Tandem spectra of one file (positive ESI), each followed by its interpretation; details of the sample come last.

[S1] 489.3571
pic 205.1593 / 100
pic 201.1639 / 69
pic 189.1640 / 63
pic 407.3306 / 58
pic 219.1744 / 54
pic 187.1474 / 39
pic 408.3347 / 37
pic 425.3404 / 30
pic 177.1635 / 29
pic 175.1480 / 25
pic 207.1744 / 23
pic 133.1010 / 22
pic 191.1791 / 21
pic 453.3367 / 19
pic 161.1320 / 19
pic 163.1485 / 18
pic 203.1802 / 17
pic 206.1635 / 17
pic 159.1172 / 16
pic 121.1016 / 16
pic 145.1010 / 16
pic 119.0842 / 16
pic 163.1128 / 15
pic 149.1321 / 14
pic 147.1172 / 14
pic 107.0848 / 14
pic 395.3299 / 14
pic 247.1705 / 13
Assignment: Formula C30H48O5, ion [M+H]+. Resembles euscaphic acid (CC1CCC2(C(=O)O)CCC3(C)C(=CCC4C5(C)CC(O)C(O)C(C)(C)C5CCC43C)C2C1(C)O) but not peak for peak; possibly an isomer. The spectrum does not separate it from arjunic acid (CC1(C)CCC2(C(=O)O)CCC3(C)C(=CCC4C5(C)CC(O)C(O)C(C)(C)C5CCC43C)C2C1O). Retention 5.5 min.
Fragment ions: 107.0848: C8H11+; 119.0842: C9H11+; 121.1016: C9H13+; 133.1010: C10H13+; 145.1010: C11H13+; 147.1172: C11H15+; 149.1321: C11H17+; 159.1172: C12H15+; 161.1320: C12H17+; 163.1128: C11H15O+; 175.1480: C13H19+; 177.1635: C13H21+; 187.1474: C14H19+; 189.1640: C14H21+; 191.1791: C14H23+; 201.1639: C15H21+; 205.1593: C14H21O+; 207.1744: C14H23O+; 219.1744: C15H23O+; 407.3306: C29H43O+ loss of CH6O4; 425.3404: C29H45O2+ loss of CH2O2 + H2O; 453.3367: C30H45O3+ loss of 2 H2O

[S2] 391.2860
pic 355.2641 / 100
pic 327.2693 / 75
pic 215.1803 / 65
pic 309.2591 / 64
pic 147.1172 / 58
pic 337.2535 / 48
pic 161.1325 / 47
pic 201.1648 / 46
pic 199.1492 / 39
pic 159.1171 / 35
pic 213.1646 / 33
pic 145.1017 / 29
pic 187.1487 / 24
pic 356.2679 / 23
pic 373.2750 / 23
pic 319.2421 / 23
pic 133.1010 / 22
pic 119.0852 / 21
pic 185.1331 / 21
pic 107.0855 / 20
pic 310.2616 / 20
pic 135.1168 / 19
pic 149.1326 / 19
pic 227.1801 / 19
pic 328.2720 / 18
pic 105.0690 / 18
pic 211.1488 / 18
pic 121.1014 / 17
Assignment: 12-Ketolithocholic acid, C24H38O4, [M+H]+, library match (level 2). SMILES CC(CCC(=O)O)C1CCC2C3CCC4CC(O)CCC4(C)C3CC(=O)C12C. Retention 5.5 min.
Fragment ions: 105.0690: C8H9+; 107.0855: C8H11+; 119.0852: C9H11+; 121.1014: C9H13+; 133.1010: C10H13+; 135.1168: C10H15+; 145.1017: C11H13+; 147.1172: C11H15+; 149.1326: C11H17+; 159.1171: C12H15+; 161.1325: C12H17+; 185.1331: C14H17+; 187.1487: C14H19+; 199.1492: C15H19+; 201.1648: C15H21+; 211.1488: C16H19+; 213.1646: C16H21+; 215.1803: C16H23+; 227.1801: C17H23+; 309.2591: C23H33+ loss of CH6O4; 319.2421: C24H31+ loss of H8O4; 327.2693: C23H35O+ loss of CH2O2 + H2O; 337.2535: C24H33O+ loss of 3 H2O; 355.2641: C24H35O2+ loss of 2 H2O; 373.2750: C24H37O3+ loss of H2O

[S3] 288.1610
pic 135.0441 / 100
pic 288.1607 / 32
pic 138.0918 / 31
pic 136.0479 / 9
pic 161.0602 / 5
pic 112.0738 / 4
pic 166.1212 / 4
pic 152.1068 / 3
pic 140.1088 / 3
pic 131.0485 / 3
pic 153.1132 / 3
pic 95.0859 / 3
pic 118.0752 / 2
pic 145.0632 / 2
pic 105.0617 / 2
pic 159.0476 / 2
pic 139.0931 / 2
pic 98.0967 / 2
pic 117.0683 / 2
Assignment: Level 3: C17H21NO3 | [M+H]+ | Piperanine or isomer | c1cc(CCC=CC(=O)N2CCCCC2)cc2c1OCO2. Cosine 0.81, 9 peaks. Retention 5.6 min.
Fragment ions: 117.0683: C9H9+; 131.0485: C9H7O+; 135.0441: C8H7O2+; 138.0918: C8H12NO+; 152.1068: C9H14NO+; 161.0602: C10H9O2+; 166.1212: C10H16NO+; 288.1607: precursor

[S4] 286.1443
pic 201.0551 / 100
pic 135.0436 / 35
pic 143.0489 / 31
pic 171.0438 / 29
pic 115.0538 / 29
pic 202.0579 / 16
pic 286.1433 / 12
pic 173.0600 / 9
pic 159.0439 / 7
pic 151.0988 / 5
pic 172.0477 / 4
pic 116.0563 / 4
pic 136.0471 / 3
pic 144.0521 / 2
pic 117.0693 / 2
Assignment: C17H19NO3, seen as [M+H]+. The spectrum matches Piperine, O=C(C=CC=Cc1ccc2c(c1)OCO2)N1CCCCC1 (MSI level 2). Class: Alkaloids and derivatives. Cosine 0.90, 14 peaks. Retention 5.6 min.
Fragment ions: 115.0538: C9H7+; 117.0693: C9H9+; 135.0436: C8H7O2+; 143.0489: C10H7O+; 159.0439: C10H7O2+; 171.0438: C11H7O2+; 173.0600: C11H9O2+ (piece *C=CC=Cc1ccc2c(c1)OCO2); 201.0551: C12H9O3+ (piece *C(=O)C=CC=Cc1ccc2c(c1)OCO2); 286.1433: precursor

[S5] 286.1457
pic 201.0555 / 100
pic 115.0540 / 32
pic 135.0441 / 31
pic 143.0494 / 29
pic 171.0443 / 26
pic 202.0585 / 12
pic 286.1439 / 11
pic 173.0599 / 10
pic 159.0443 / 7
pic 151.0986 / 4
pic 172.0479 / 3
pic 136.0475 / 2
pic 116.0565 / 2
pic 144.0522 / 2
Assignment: [M+H]+ of Piperine (C17H19NO3); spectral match. O=C(C=CC=Cc1ccc2c(c1)OCO2)N1CCCCC1. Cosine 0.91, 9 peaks. Retention 5.7 min.
Fragment ions: 115.0540: C9H7+; 135.0441: C8H7O2+; 143.0494: C10H7O+; 159.0443: C10H7O2+; 171.0443: C11H7O2+; 173.0599: C11H9O2+ (piece *C=CC=Cc1ccc2c(c1)OCO2); 201.0555: C12H9O3+ (piece *C(=O)C=CC=Cc1ccc2c(c1)OCO2); 286.1439: precursor

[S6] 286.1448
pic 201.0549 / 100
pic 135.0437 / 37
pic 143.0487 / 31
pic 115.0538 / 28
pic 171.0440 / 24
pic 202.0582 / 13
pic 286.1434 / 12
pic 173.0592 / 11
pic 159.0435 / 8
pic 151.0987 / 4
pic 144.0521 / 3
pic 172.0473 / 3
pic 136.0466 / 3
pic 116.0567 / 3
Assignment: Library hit: Piperine; C17H19NO3; [M+H]+; c1(C=CC=CC(=O)N2CCCCC2)ccc2c(c1)OCO2. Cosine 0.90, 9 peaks. Retention 5.7 min.
Fragment ions: 115.0538: C9H7+; 135.0437: C8H7O2+; 143.0487: C10H7O+; 159.0435: C10H7O2+; 171.0440: C11H7O2+; 173.0592: C11H9O2+ (piece *C=CC=Cc1ccc2c(c1)OCO2); 201.0549: C12H9O3+ (piece *C(=O)C=CC=Cc1ccc2c(c1)OCO2); 286.1434: precursor

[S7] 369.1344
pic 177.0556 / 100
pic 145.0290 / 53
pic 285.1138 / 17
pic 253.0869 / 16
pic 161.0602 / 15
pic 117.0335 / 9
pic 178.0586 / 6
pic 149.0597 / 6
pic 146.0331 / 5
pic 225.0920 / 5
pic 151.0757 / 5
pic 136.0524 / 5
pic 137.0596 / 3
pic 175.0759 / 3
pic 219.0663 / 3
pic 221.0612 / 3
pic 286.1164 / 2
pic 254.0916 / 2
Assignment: [M+H]+ of curcumin (C21H20O6); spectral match. COc1cc(C=CC(=O)CC(=O)C=Cc2ccc(O)c(OC)c2)ccc1O The spectrum does not separate it from COc1cc(C=CC(=O)C=C(O)C=Cc2ccc(O)c(OC)c2)ccc1O. Retention 5.8 min.
Fragment ions: 117.0335: C8H5O+; 137.0596: C8H9O2+; 145.0290: C9H5O2+; 149.0597: C9H9O2+; 151.0757: C9H11O2+; 161.0602: C10H9O2+; 175.0759: C11H11O2+; 177.0556: C10H9O3+; 219.0663: C12H11O4+; 225.0920: C15H13O2+; 253.0869: C16H13O3+; 285.1138: C17H17O4+ loss of C4H4O2

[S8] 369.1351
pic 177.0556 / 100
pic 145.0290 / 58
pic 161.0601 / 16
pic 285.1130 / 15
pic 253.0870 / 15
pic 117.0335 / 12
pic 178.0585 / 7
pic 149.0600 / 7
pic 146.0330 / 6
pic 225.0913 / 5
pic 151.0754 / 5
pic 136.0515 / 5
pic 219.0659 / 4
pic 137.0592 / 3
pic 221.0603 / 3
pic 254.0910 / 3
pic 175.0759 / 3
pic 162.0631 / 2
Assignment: curcumin, C21H20O6, [M+H]+, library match (level 2). SMILES COc1cc(C=CC(=O)CC(=O)C=Cc2ccc(O)c(OC)c2)ccc1O The isomer COc1cc(C=CC(=O)C=C(O)C=Cc2ccc(O)c(OC)c2)ccc1O fits about as well. Belongs to Diarylheptanoids. Retention 5.8 min.
Fragment ions: 117.0335: C8H5O+; 137.0592: C8H9O2+; 145.0290: C9H5O2+; 149.0600: C9H9O2+; 151.0754: C9H11O2+; 161.0601: C10H9O2+; 175.0759: C11H11O2+; 177.0556: C10H9O3+; 219.0659: C12H11O4+; 221.0603: C15H9O2+; 225.0913: C15H13O2+; 253.0870: C16H13O3+; 285.1130: C17H17O4+ loss of C4H4O2

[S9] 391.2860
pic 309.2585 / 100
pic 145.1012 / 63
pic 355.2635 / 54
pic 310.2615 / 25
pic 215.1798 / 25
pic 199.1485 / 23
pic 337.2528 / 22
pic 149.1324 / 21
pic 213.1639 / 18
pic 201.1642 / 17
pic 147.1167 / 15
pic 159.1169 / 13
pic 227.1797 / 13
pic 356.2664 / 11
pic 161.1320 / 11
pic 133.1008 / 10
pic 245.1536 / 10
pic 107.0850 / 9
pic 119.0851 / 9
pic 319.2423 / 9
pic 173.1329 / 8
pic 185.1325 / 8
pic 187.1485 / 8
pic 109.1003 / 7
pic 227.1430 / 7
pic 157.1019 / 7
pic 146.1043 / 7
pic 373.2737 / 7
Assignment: Neutral formula C24H38O4 ([M+H]+); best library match 12-Ketolithocholic acid, SMILES CC(CCC(=O)O)C1CCC2C3CCC4CC(O)CCC4(C)C3CC(=O)C12C. Retention 5.8 min.
Fragment ions: 107.0850: C8H11+; 109.1003: C8H13+; 119.0851: C9H11+; 133.1008: C10H13+; 145.1012: C11H13+; 147.1167: C11H15+; 149.1324: C11H17+; 157.1019: C12H13+; 159.1169: C12H15+; 161.1320: C12H17+; 173.1329: C13H17+; 185.1325: C14H17+; 187.1485: C14H19+; 199.1485: C15H19+; 201.1642: C15H21+; 213.1639: C16H21+; 215.1798: C16H23+; 227.1797: C17H23+; 245.1536: C16H21O2+; 309.2585: C23H33+ loss of CH6O4; 319.2423: C24H31+ loss of H8O4; 337.2528: C24H33O+ loss of 3 H2O; 355.2635: C24H35O2+ loss of 2 H2O; 373.2737: C24H37O3+ loss of H2O

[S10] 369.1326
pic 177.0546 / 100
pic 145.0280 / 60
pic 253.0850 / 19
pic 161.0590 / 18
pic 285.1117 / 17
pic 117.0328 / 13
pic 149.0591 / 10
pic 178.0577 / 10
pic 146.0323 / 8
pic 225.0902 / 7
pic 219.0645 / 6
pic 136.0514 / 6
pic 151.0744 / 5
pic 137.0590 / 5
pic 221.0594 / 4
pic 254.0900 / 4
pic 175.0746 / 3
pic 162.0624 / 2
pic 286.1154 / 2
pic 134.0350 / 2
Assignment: Neutral formula C21H20O6 ([M+H]+); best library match curcumin, SMILES COc1cc(C=CC(=O)CC(=O)C=Cc2ccc(O)c(OC)c2)ccc1O. Ambiguous: COc1cc(C=CC(=O)C=C(O)C=Cc2ccc(O)c(OC)c2)ccc1O fits too. (Phenylpropanoids and polyketides / Diarylheptanoids). Retention 5.9 min.
Fragment ions: 117.0328: C8H5O+; 137.0590: C8H9O2+; 145.0280: C9H5O2+; 149.0591: C9H9O2+; 151.0744: C9H11O2+; 161.0590: C10H9O2+; 175.0746: C11H11O2+; 177.0546: C10H9O3+; 219.0645: C12H11O4+; 221.0594: C15H9O2+; 225.0902: C15H13O2+; 253.0850: C16H13O3+; 285.1117: C17H17O4+ loss of C4H4O2

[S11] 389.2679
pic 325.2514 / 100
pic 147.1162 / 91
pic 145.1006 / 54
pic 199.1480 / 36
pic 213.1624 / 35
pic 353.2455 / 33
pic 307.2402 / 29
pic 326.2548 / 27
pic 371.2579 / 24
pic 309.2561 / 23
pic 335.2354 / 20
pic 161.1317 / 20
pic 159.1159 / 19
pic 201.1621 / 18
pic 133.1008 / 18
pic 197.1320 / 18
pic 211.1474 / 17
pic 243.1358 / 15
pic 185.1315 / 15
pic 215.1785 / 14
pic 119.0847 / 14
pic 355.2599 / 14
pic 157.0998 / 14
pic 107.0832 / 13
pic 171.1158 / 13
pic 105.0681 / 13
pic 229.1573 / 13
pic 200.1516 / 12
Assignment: The ion is C24H37O4+. Likely class: Steroids and steroid derivatives. Estimated probability 1.00. Retention 5.9 min.
Fragment ions: 119.0847: C9H11+; 133.1008: C10H13+; 145.1006: C11H13+; 147.1162: C11H15+; 157.0998: C12H13+; 159.1159: C12H15+; 161.1317: C12H17+; 171.1158: C13H15+; 185.1315: C14H17+; 197.1320: C15H17+; 199.1480: C15H19+; 201.1621: C15H21+; 211.1474: C16H19+; 213.1624: C16H21+; 215.1785: C16H23+; 229.1573: C16H21O+; 243.1358: C16H19O2+; 307.2402: C23H31+ loss of CH6O4; 309.2561: C23H33+ loss of CH4O4; 325.2514: C23H33O+ loss of CH2O2 + H2O; 335.2354: C24H31O+ loss of 3 H2O; 353.2455: C24H33O2+ loss of 2 H2O; 371.2579: C24H35O3+ loss of H2O

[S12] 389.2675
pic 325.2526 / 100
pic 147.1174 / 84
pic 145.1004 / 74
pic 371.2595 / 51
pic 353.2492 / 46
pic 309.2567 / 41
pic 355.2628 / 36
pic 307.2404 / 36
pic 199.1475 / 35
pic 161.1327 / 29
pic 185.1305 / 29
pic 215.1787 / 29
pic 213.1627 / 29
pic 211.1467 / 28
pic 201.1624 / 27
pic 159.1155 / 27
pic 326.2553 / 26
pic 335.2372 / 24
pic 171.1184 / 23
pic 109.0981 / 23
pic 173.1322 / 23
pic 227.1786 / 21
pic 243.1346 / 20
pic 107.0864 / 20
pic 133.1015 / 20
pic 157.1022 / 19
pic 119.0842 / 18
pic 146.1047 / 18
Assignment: The ion is C24H37O4+. Likely class: Steroids and steroid derivatives. Estimated probability 1.00. Retention 6.0 min.
Fragment ions: 107.0864: C8H11+; 119.0842: C9H11+; 133.1015: C10H13+; 145.1004: C11H13+; 147.1174: C11H15+; 157.1022: C12H13+; 159.1155: C12H15+; 161.1327: C12H17+; 173.1322: C13H17+; 185.1305: C14H17+; 199.1475: C15H19+; 201.1624: C15H21+; 211.1467: C16H19+; 213.1627: C16H21+; 215.1787: C16H23+; 227.1786: C17H23+; 307.2404: C23H31+ loss of CH6O4; 309.2567: C23H33+ loss of CH4O4; 325.2526: C23H33O+ loss of CH2O2 + H2O; 335.2372: C24H31O+ loss of 3 H2O; 353.2492: C24H33O2+ loss of 2 H2O; 371.2595: C24H35O3+ loss of H2O

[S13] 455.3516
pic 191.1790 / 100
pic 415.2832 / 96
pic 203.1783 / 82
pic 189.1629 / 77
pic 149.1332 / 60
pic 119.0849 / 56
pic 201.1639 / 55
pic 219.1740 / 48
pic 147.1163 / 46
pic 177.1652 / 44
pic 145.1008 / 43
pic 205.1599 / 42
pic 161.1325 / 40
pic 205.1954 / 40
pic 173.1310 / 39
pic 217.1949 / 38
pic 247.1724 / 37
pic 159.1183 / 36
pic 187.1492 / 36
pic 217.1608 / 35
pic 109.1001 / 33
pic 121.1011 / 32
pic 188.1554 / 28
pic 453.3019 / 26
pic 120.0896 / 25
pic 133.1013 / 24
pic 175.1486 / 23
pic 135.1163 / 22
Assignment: The ion is C30H47O3+. Likely class: Prenol lipids. Estimated probability 0.99. Retention 6.2 min.
Fragment ions: 109.1001: C8H13+; 119.0849: C9H11+; 121.1011: C9H13+; 133.1013: C10H13+; 135.1163: C10H15+; 145.1008: C11H13+; 147.1163: C11H15+; 149.1332: C11H17+; 159.1183: C12H15+; 161.1325: C12H17+; 173.1310: C13H17+; 175.1486: C13H19+; 177.1652: C13H21+; 187.1492: C14H19+; 189.1629: C14H21+; 191.1790: C14H23+; 201.1639: C15H21+; 203.1783: C15H23+; 205.1599: C14H21O+; 205.1954: C15H25+; 217.1949: C16H25+; 219.1740: C15H23O+
Possible structures for C30H46O3 [M+H]+ (probability): Abruslactone A, CC12CC(OC1=O)C1(C)CCC3(C)C(=CCC4C5(C)CCC(O)C(C)(C)C5CCC43C)C1C2 (6%); 3-Hydroxy-11-ursen-28,13-olide, CC1CCC23CCC4(C)C5(C)CCC6C(C)(C)C(O)CCC6(C)C5C=CC4(OC2=O)C3C1C (6%); Micromeric acid, C=C1CCC2(C(=O)O)CCC3(C)C(=CCC4C5(C)CCC(O)C(C)(C)C5CCC43C)C2C1C (4%); Betulonic acid, C=C(C)C1CCC2(C(=O)O)CCC3(C)C(CCC4C5(C)CCC(=O)C(C)(C)C5CCC43C)C12 (3%); none of these (81%)

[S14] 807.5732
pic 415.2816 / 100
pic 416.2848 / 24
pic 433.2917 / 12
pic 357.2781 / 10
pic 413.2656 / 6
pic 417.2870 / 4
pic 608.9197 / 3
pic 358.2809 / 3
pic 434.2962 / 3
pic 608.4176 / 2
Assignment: The ion is C48H80NaO8+. Likely class: Steroids and steroid derivatives. Estimated probability 1.00. Retention 6.3 min.

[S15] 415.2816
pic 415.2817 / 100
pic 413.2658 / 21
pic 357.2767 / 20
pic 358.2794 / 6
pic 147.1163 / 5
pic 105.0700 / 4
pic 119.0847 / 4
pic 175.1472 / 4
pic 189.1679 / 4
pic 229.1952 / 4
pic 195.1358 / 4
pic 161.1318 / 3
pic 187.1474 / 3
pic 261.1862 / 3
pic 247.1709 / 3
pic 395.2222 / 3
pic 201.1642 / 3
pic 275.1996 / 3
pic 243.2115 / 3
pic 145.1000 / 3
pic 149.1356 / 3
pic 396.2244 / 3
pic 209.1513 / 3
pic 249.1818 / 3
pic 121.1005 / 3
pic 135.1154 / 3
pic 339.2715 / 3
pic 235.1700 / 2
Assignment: Level 3: C24H40O4 | [M+Na]+ | ChenoDeoxyCholic acid or isomer | OC(=O)CCC(C)C1CCC2C3C(O)CC4CC(O)CCC4(C)C3CCC12C The isomer Isodeoxycholic acid (CC(CCC(=O)O)C1CCC2C3C(O)CC4CCCCC4(C)C3CC(O)C12C) fits about as well. Belongs to Lipids and lipid-like molecules > Steroids and steroid derivatives. Possibly an in-source product of S14. Retention 6.3 min.
Fragment ions: 105.0700: C8H9+; 119.0847: C9H11+; 121.1005: C9H13+; 147.1163: C11H15+; 161.1318: C12H17+; 201.1642: C15H21+; 229.1952: C17H25+; 243.2115: C18H27+; 247.1709: C16H23O2+; 249.1818: C14H26NaO2+; 261.1862: C17H25O2+; 415.2817: precursor

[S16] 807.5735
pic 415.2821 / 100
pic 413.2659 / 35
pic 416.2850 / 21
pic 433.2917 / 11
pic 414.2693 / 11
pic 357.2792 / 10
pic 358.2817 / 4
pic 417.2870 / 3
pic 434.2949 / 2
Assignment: The ion is C48H80NaO8+. Likely class: Steroids and steroid derivatives. Estimated probability 1.00. Retention 6.3 min.

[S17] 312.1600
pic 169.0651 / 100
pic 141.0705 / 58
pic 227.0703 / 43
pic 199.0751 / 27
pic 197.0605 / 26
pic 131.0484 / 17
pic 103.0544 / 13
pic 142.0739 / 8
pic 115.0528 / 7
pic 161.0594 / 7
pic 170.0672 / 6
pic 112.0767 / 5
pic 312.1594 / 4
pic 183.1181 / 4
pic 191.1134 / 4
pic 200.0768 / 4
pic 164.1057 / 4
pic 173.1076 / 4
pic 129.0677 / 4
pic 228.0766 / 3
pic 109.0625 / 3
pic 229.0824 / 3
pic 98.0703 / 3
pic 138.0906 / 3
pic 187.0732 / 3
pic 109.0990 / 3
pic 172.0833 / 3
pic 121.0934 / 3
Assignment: The ion is C19H22NO3+. Likely class: Benzodioxoles. Estimated probability 1.00. Retention 6.4 min.
Fragment ions: 103.0544: C8H7+; 112.0767: C6H10NO+; 115.0528: C9H7+; 131.0484: C9H7O+; 141.0705: C11H9+; 161.0594: C10H9O2+; 169.0651: C12H9O+; 183.1181: C14H15+; 197.0605: C13H9O2+; 199.0751: C13H11O2+; 227.0703: C14H11O3+ loss of C5H11N; 312.1594: precursor

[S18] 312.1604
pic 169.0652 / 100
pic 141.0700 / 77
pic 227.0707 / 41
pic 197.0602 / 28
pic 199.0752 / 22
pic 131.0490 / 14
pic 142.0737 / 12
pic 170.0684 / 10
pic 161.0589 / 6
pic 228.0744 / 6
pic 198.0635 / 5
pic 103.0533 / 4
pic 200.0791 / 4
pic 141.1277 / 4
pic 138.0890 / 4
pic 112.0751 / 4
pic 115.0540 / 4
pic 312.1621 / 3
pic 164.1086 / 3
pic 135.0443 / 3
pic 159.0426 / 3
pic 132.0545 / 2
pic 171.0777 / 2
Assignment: The ion is C19H22NO3+. Likely class: Benzodioxoles. Estimated probability 1.00. Retention 6.4 min.
Fragment ions: 103.0533: C8H7+; 112.0751: C6H10NO+; 131.0490: C9H7O+; 141.0700: C11H9+; 141.1277: C9H17O+; 161.0589: C10H9O2+; 169.0652: C12H9O+; 197.0602: C13H9O2+; 199.0752: C13H11O2+; 227.0707: C14H11O3+ loss of C5H11N; 312.1621: precursor

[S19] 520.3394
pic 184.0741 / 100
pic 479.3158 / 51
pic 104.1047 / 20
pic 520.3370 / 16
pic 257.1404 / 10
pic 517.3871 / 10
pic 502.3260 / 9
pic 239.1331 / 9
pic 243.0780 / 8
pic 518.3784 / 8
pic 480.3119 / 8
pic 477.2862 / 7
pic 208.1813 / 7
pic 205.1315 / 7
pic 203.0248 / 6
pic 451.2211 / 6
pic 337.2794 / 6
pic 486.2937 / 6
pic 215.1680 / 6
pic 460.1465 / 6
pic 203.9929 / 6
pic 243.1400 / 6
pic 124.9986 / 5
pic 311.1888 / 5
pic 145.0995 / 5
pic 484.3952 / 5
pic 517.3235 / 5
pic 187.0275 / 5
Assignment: The ion is C26H51NO7P+. Likely class: Glycerophospholipids. Estimated probability 0.98. Retention 6.9 min.
Fragment ions: 124.9986: C2H6O4P+; 145.0995: C11H13+; 243.1400: C16H19O2+; 479.3158: C24H48O7P+ loss of C2H3N; 480.3119: C23H47NO7P+ loss of C3H4; 486.2937: C25H45NO6P+ loss of CH6O; 502.3260: C26H49NO6P+ loss of H2O; 520.3370: precursor

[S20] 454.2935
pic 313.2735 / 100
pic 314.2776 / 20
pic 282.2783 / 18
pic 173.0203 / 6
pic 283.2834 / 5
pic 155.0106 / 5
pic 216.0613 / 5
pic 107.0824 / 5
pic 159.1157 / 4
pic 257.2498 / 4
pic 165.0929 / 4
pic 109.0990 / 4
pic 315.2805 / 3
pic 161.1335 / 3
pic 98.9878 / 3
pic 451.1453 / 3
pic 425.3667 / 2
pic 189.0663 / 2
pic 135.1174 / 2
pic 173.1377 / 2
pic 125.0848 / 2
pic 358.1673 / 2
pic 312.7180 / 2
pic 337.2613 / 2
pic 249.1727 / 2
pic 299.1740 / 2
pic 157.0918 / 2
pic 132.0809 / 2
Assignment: [M+H]+ of LPE 16:0, C21H44NO7P (rule-based lipid annotation). Retention 7.0 min.
Fragment ions: 155.0106: C3H8O5P+; 159.1157: C12H15+; 173.0203: C3H10O6P+; 216.0613: C5H15NO6P+; 282.2783: C18H36NO+; 313.2735: C19H37O3+

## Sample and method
Sample origin: Homo sapiens
MS platform: maXis
Study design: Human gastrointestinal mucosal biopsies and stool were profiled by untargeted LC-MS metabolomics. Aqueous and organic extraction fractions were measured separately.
Method: organic extract, maXis
Material: gastrointestinal mucosal biopsy or stool
Project: Human dataset
